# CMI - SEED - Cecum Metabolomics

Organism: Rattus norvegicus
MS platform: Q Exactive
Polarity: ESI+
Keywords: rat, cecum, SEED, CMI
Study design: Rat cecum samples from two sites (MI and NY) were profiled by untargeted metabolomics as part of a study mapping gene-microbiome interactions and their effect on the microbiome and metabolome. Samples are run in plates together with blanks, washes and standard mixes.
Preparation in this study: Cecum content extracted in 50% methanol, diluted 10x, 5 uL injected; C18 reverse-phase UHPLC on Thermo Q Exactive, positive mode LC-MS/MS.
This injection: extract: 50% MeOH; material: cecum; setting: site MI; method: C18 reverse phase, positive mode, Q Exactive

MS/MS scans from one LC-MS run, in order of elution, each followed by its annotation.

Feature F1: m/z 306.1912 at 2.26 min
62.060 8 C2H8NO+
132.065 22 C5H10NO3+
196.948 6
210.149 26 C12H20NO2+ (loss of C2H8O4)
228.160 61 C12H22NO3+ (loss of C2H6O3)
246.170 81 C12H24NO4+ (loss of C2H4O2)
252.160 24 C14H22NO3+ (loss of 3 H2O)
270.170 9 C14H24NO4+ (loss of 2 H2O)
288.179 6
306.191 100 C14H28NO6+ precursor
Call: C14H28NO6+; most likely C14H27NO6 as [M+H]+. No structure assigned. Confidence 0.99.

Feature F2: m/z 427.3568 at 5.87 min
81.070 29 C6H9+
95.086 48 C7H11+
105.070 33 C8H9+
107.085 34 C8H11+
109.101 40 C8H13+
119.086 76 C9H11+
121.101 39 C9H13+
133.101 26 C10H13+
135.117 26 C10H15+
145.101 32 C11H13+
149.132 27 C11H17+
159.117 38 C12H15+
161.132 54 C12H17+
175.148 25 C13H19+
189.164 39 C14H21+
201.163 64 C15H21+
219.174 100 C15H23O+
427.359 44 C29H47O2+ precursor
Call: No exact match. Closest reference: 3-Hydroxy-11-ursen-28,13-olide, CC1CCC23CCC4(C)C5(C)CCC6C(C)(C)C(O)CCC6(C)C5C=CC4(OC2=O)C3C1C ([M+H]+ 455.3520), shifted by -27.9949 (-CO). Likely C29H46O2, observed as [M+H]+. Treat the relationship as a lead only.

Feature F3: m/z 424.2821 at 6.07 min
81.070 10 C6H9+
84.081 9 C5H10N+
95.086 13 C7H11+
105.070 4 C8H9+
109.101 6 C8H13+
119.085 8 C9H11+
121.101 5 C9H13+
133.101 4 C10H13+
145.101 5 C11H13+
161.133 5 C12H17+
173.132 8 C13H17+
175.148 8 C13H19+
189.164 6 C14H21+
252.268 100 C17H34N+
253.272 13
270.279 41 C17H36NO+
406.271 18 C20H41NO5P+ (loss of H2O)
424.279 17 C20H43NO6P+ precursor
Call: C20H43NO6P+; most likely C20H42NO6P as [M+H]+. No structure assigned. Likely class: Glycerophospholipids. Confidence 0.86.

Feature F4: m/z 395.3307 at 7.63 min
95.085 56 C7H11+
107.086 62 C8H11+
109.101 52 C8H13+
119.085 29 C9H11+
121.101 43 C9H13+
147.117 33 C11H15+
149.132 36 C11H17+
161.132 30 C12H17+
163.148 47 C12H19+
175.148 30 C13H19+
177.163 55 C13H21+
187.148 96 C14H19+
189.164 39 C14H21+
191.144 44 C13H19O+
201.163 34 C15H21+
203.179 57 C15H23+
377.320 40 C28H41+ (loss of H2O)
395.330 100 C28H43O+ precursor
Call: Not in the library, but it fragments like 17(21)-Hopen-6-one (CC(C)C1=C2CCC3(C)C(CCC4C5(C)CCCC(C)(C)C5C(=O)CC43C)C2(C)CC1) offset by -30.0470 = -C2H6. That gives C28H42O ([M+H]+). The scaffold is a hypothesis.

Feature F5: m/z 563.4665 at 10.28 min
52.960 5
153.021 6
181.050 8 C9H9O4+
188.818 9
209.117 100 C12H17O3+
223.898 9
237.113 65 C13H17O4+
502.400 7
Call: C35H63O5+; most likely C35H62O5 as [M+H]+. No structure assigned. Confidence 0.93.

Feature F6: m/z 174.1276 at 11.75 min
83.982 4
110.881 4
132.081 24 C9H10N+ (loss of C3H6)
133.076 4
133.950 4
134.071 4
144.081 4 C10H10N+ (loss of C2H6)
174.127 100 C12H16N+ precursor
Call: C12H16N+; most likely C12H15N as [M+H]+. No structure assigned. Confidence 0.93.
Candidates, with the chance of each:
- 7-propan-2-yl-1,4-dihydroquinoline, CC(C)c1ccc2c(c1)NC=CC2 as [M+H]+, p=0.08
- Pentedrone, CCCC(NC)C(=O)c1ccccc1 as [M+H-H2O]+, p=0.05
- other, p=0.87
